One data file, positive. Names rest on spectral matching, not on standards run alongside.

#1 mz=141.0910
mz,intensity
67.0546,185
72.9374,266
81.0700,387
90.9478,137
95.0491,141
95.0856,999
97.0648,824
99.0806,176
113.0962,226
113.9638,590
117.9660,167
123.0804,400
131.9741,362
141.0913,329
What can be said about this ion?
The ion is C8H13O2+. Confidence 1.00. RT = 64 s.
Chance of each structure: 3-(oxan-2-yl)propanoic acid, O=C(O)CCC1CCCCO1 as [M+H-H2O]+: 0.21; Dimedone, CC1(C)CC(=O)CC(=O)C1 as [M+H]+: 0.10; 5-(1-hydroxy-2-methylpropyl)oxolan-2-one, CC(C)C(O)C1CCC(=O)O1 as [M+H-H2O]+: 0.06; other: 0.63
Assigned peaks: 67.0546 C5H7+ loss of C3H6O2; 81.0700 C6H9+ loss of C2H4O2; 95.0491 C6H7O+ loss of C2H6O; 95.0856 C7H11+ loss of CH2O2; 97.0648 C6H9O+ loss of C2H4O; 99.0806 C6H11O+ loss of C2H2O; 113.0962 C7H13O+ loss of CO; 123.0804 C8H11O+ loss of H2O; 141.0913 C8H13O2+ (precursor)

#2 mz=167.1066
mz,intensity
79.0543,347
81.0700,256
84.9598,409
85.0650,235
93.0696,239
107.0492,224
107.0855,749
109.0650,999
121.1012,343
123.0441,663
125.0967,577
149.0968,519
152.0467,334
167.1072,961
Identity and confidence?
The ion is C10H15O2+. Confidence 1.00. RT = 41 s.
Assigned peaks: 79.0543 C6H7+ loss of C4H8O2; 81.0700 C6H9+ loss of C4H6O2; 85.0650 C5H9O+ loss of C5H6O; 93.0696 C7H9+ loss of C3H6O2; 107.0492 C7H7O+ loss of C3H8O; 107.0855 C8H11+ loss of C2H4O2; 109.0650 C7H9O+ loss of C3H6O; 121.1012 C9H13+ loss of CH2O2; 123.0441 C7H7O2+ loss of C3H8; 125.0967 C8H13O+ loss of C2H2O; 149.0968 C10H13O+ loss of H2O; 167.1072 C10H15O2+ (precursor)

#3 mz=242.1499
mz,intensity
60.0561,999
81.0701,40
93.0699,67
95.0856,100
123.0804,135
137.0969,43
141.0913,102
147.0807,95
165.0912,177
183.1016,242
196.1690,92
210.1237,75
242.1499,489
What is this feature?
Ion C11H20N3O3+, likely [M+H]+ of C11H19N3O3; structure open. Confidence 0.74. RT = 64 s.
Assigned peaks: 81.0701 C6H9+; 93.0699 C7H9+; 95.0856 C7H11+; 123.0804 C8H11O+; 137.0969 C9H13O+; 141.0913 C8H13O2+; 147.0807 C10H11O+ loss of CH9N3O2; 165.0912 C10H13O2+ loss of CH7N3O; 183.1016 C10H15O3+ loss of CH5N3; 210.1237 C10H16N3O2+ loss of CH4O; 242.1499 C11H20N3O3+ (precursor)

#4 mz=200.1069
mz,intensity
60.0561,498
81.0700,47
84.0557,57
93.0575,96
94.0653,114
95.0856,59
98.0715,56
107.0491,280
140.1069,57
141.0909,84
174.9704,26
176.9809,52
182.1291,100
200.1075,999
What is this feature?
Ion C13H14NO+, likely [M+H]+ of C13H13NO; structure open. Confidence 0.99. RT = 63 s.
Chance of each structure for C13H13NO [M+H]+: 4-(2-pyridin-2-ylethyl)phenol, Oc1ccc(CCc2ccccn2)cc1: 0.18; other: 0.82
Assigned peaks: 81.0700 C6H9+; 93.0575 C6H7N+•; 94.0653 C6H8N+; 95.0856 C7H11+; 107.0491 C7H7O+ loss of C6H7N; 200.1075 C13H14NO+ (precursor)

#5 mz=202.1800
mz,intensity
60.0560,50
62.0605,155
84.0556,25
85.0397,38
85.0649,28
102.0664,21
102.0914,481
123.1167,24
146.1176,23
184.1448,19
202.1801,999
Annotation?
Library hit: 4-Hydroxy-1-(2-hydroxyethyl)-2,2,6,6-tetramethylpiperidine; C11H23NO2; [M+H]+; CC1(C)CC(O)CC(C)(C)N1CCO. RT = 39 s.
Assigned peaks: 62.0605 C2H8NO+; 85.0649 C5H9O+; 102.0914 C5H12NO+; 123.1167 C9H15+ loss of C2H9NO2; 146.1176 C7H16NO2+ loss of C4H8; 202.1801 C11H24NO2+ (precursor)

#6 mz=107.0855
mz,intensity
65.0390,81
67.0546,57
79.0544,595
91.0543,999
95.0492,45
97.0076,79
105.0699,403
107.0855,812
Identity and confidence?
The ion is C8H11+. Confidence 1.00. RT = 48 s.
Assigned peaks: 65.0390 C5H5+ loss of C3H6; 67.0546 C5H7+ loss of C3H4; 79.0544 C6H7+ loss of C2H4; 91.0543 C7H7+ loss of CH4; 107.0855 C8H11+ (precursor)

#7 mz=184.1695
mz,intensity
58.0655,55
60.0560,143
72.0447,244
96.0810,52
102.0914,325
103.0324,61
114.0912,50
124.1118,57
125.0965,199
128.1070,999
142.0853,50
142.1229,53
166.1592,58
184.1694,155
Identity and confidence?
The ion is C11H22NO+. Confidence 1.00. RT = 62 s.
Assigned peaks: 58.0655 C3H8N+; 72.0447 C3H6NO+; 96.0810 C6H10N+ loss of C5H12O; 102.0914 C5H12NO+ loss of C6H10; 114.0912 C6H12NO+ loss of C5H10; 124.1118 C8H14N+ loss of C3H8O; 125.0965 C8H13O+ loss of C3H9N; 128.1070 C7H14NO+ loss of C4H8; 142.1229 C8H16NO+ loss of C3H6; 166.1592 C11H20N+ loss of H2O; 184.1694 C11H22NO+ (precursor)

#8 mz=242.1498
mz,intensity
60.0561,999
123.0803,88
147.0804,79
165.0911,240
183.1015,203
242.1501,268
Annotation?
Ion C11H20N3O3+, likely [M+H]+ of C11H19N3O3; structure open. Confidence 0.75. RT = 41 s.
Assigned peaks: 123.0803 C8H11O+; 147.0804 C10H11O+ loss of CH9N3O2; 165.0911 C10H13O2+ loss of CH7N3O; 183.1015 C10H15O3+ loss of CH5N3; 242.1501 C11H20N3O3+ (precursor)

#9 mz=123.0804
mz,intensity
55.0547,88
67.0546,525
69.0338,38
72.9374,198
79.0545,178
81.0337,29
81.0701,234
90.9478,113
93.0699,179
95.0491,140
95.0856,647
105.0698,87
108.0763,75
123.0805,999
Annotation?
The ion is C8H11O+. Confidence 1.00. RT = 67 s.
Assigned peaks: 55.0547 C4H7+ loss of C4H4O; 67.0546 C5H7+ loss of C3H4O; 69.0338 C4H5O+ loss of C4H6; 79.0545 C6H7+ loss of C2H4O; 81.0337 C5H5O+ loss of C3H6; 81.0701 C6H9+ loss of C2H2O; 93.0699 C7H9+ loss of CH2O; 95.0491 C6H7O+ loss of C2H4; 95.0856 C7H11+ loss of CO; 105.0698 C8H9+ loss of H2O; 123.0805 C8H11O+ (precursor)

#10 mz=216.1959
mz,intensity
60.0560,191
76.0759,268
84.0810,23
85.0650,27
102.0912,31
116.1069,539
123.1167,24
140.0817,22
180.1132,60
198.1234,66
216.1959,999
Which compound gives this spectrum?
Ion C12H26NO2+, likely [M+H]+ of C12H25NO2; structure open. Confidence 0.99. RT = 27 s.
Chance of each structure for C12H25NO2 [M+H]+: 1-(2-methoxyethyl)-2,2,6,6-tetramethylpiperidin-4-ol, COCCN1C(C)(C)CC(O)CC1(C)C: 0.16; 1-(2-hydroxypropyl)-2,2,6,6-tetramethylpiperidin-4-ol, CC(O)CN1C(C)(C)CC(O)CC1(C)C: 0.08; 1-(3-hydroxypropyl)-2,2,6,6-tetramethylpiperidin-4-ol, CC1(C)CC(O)CC(C)(C)N1CCCO (in silico): 0.03; other: 0.73
Assigned peaks: 76.0759 C3H10NO+; 84.0810 C5H10N+; 85.0650 C5H9O+; 102.0912 C5H12NO+; 116.1069 C6H14NO+; 123.1167 C9H15+ loss of C3H11NO2; 216.1959 C12H26NO2+ (precursor)

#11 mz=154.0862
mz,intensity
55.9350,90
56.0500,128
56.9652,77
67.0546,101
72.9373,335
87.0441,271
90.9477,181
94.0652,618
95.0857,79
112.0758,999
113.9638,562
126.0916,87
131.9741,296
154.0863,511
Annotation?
The ion is C8H12NO2+. Confidence 1.00. RT = 58 s.
Assigned peaks: 56.0500 C3H6N+ loss of C5H6O2; 67.0546 C5H7+ loss of C3H5NO2; 87.0441 C4H7O2+ loss of C4H5N; 94.0652 C6H8N+ loss of C2H4O2; 95.0857 C7H11+ loss of CHNO2; 112.0758 C6H10NO+ loss of C2H2O; 126.0916 C7H12NO+ loss of CO; 154.0863 C8H12NO2+ (precursor)

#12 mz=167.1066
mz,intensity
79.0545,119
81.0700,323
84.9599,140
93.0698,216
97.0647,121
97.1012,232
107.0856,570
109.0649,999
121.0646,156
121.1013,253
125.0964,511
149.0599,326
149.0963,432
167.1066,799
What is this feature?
The ion is C10H15O2+. Confidence 1.00. RT = 64 s.
Assigned peaks: 79.0545 C6H7+ loss of C4H8O2; 81.0700 C6H9+ loss of C4H6O2; 93.0698 C7H9+ loss of C3H6O2; 97.0647 C6H9O+ loss of C4H6O; 97.1012 C7H13+ loss of C3H2O2; 107.0856 C8H11+ loss of C2H4O2; 109.0649 C7H9O+ loss of C3H6O; 121.0646 C8H9O+ loss of C2H6O; 121.1013 C9H13+ loss of CH2O2; 125.0964 C8H13O+ loss of C2H2O; 149.0963 C10H13O+ loss of H2O; 167.1066 C10H15O2+ (precursor)

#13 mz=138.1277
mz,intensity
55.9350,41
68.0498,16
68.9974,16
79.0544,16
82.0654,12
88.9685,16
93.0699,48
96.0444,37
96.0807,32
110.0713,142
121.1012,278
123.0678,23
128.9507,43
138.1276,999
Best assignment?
The ion is C9H16N+. Confidence 0.94. RT = 29 s.
Assigned peaks: 68.0498 C4H6N+ loss of C5H10; 79.0544 C6H7+ loss of C3H9N; 82.0654 C5H8N+ loss of C4H8; 93.0699 C7H9+ loss of C2H7N; 96.0807 C6H10N+ loss of C3H6; 121.1012 C9H13+ loss of NH3; 138.1276 C9H16N+ (precursor)

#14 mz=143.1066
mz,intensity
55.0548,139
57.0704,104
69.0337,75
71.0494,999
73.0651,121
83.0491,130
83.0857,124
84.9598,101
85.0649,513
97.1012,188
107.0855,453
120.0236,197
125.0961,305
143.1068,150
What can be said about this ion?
The ion is C8H15O2+. Confidence 1.00. RT = 46 s.
Assigned peaks: 55.0548 C4H7+ loss of C4H8O2; 57.0704 C4H9+ loss of C4H6O2; 69.0337 C4H5O+ loss of C4H10O; 71.0494 C4H7O+ loss of C4H8O; 73.0651 C4H9O+ loss of C4H6O; 83.0491 C5H7O+ loss of C3H8O; 83.0857 C6H11+ loss of C2H4O2; 85.0649 C5H9O+ loss of C3H6O; 97.1012 C7H13+ loss of CH2O2; 107.0855 C8H11+ loss of 2 H2O; 125.0961 C8H13O+ loss of H2O; 143.1068 C8H15O2+ (precursor)

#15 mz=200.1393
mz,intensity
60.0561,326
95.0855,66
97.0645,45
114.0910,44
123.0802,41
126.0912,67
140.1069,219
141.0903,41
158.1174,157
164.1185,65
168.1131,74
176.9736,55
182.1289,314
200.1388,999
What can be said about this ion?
The ion is C9H18N3O2+. Confidence 0.99. RT = 32 s.
Assigned peaks: 95.0855 C7H11+; 97.0645 C6H9O+; 114.0910 C6H12NO+ loss of C3H6N2O; 123.0802 C8H11O+ loss of CH7N3O; 126.0912 C7H12NO+ loss of C2H6N2O; 140.1069 C8H14NO+ loss of CH4N2O; 141.0903 C8H13O2+ loss of CH5N3; 158.1174 C8H16NO2+ loss of CH2N2; 164.1185 C9H14N3+ loss of 2 H2O; 168.1131 C8H14N3O+ loss of CH4O; 182.1289 C9H16N3O+ loss of H2O; 200.1388 C9H18N3O2+ (precursor)

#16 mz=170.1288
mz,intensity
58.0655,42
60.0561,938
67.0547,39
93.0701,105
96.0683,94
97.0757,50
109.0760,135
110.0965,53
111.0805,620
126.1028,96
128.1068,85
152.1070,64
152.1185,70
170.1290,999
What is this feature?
The ion is C8H16N3O+. Confidence 0.99. RT = 37 s.
Assigned peaks: 58.0655 C3H8N+; 67.0547 C5H7+; 93.0701 C7H9+ loss of CH7N3O; 97.0757 C5H9N2+ loss of C3H7NO; 109.0760 C6H9N2+ loss of C2H7NO; 110.0965 C7H12N+ loss of CH4N2O; 111.0805 C7H11O+ loss of CH5N3; 126.1028 C6H12N3+ loss of C2H4O; 128.1068 C7H14NO+ loss of CH2N2; 152.1185 C8H14N3+ loss of H2O; 170.1290 C8H16N3O+ (precursor)

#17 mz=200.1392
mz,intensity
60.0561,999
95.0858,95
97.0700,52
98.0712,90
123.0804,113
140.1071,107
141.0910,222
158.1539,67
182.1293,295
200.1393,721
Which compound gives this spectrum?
The ion is C9H18N3O2+. Confidence 1.00. RT = 55 s.
Assigned peaks: 95.0858 C7H11+; 98.0712 C4H8N3+; 123.0804 C8H11O+ loss of CH7N3O; 140.1071 C8H14NO+ loss of CH4N2O; 141.0910 C8H13O2+ loss of CH5N3; 182.1293 C9H16N3O+ loss of H2O; 200.1393 C9H18N3O2+ (precursor)

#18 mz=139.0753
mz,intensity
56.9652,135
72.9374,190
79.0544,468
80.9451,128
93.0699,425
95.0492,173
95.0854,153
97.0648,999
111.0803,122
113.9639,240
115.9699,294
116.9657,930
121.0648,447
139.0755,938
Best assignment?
The ion is C8H11O2+. Confidence 0.98. RT = 59 s.
Assigned peaks: 79.0544 C6H7+ loss of C2H4O2; 93.0699 C7H9+ loss of CH2O2; 95.0492 C6H7O+ loss of C2H4O; 95.0854 C7H11+ loss of CO2; 97.0648 C6H9O+ loss of C2H2O; 111.0803 C7H11O+ loss of CO; 121.0648 C8H9O+ loss of H2O; 139.0755 C8H11O2+ (precursor)

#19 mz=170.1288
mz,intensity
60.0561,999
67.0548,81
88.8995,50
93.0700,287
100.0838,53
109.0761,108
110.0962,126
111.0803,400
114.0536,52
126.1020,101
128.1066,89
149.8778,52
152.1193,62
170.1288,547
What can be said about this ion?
The ion is C8H16N3O+. Confidence 0.99. RT = 60 s.
Assigned peaks: 67.0548 C5H7+; 93.0700 C7H9+ loss of CH7N3O; 109.0761 C6H9N2+ loss of C2H7NO; 110.0962 C7H12N+ loss of CH4N2O; 111.0803 C7H11O+ loss of CH5N3; 126.1020 C6H12N3+ loss of C2H4O; 128.1066 C7H14NO+ loss of CH2N2; 170.1288 C8H16N3O+ (precursor)

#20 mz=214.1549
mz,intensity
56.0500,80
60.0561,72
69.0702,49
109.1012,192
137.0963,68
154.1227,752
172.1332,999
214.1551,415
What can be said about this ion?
The ion is C10H20N3O2+. Confidence 0.99. RT = 52 s.
Assigned peaks: 56.0500 C3H6N+; 69.0702 C5H9+; 109.1012 C8H13+; 137.0963 C9H13O+ loss of CH7N3O; 154.1227 C9H16NO+ loss of CH4N2O; 172.1332 C9H18NO2+ loss of CH2N2; 214.1551 C10H20N3O2+ (precursor)

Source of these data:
Source given for the study: environmental samples
Mass spectrometer: Q Exactive
Method: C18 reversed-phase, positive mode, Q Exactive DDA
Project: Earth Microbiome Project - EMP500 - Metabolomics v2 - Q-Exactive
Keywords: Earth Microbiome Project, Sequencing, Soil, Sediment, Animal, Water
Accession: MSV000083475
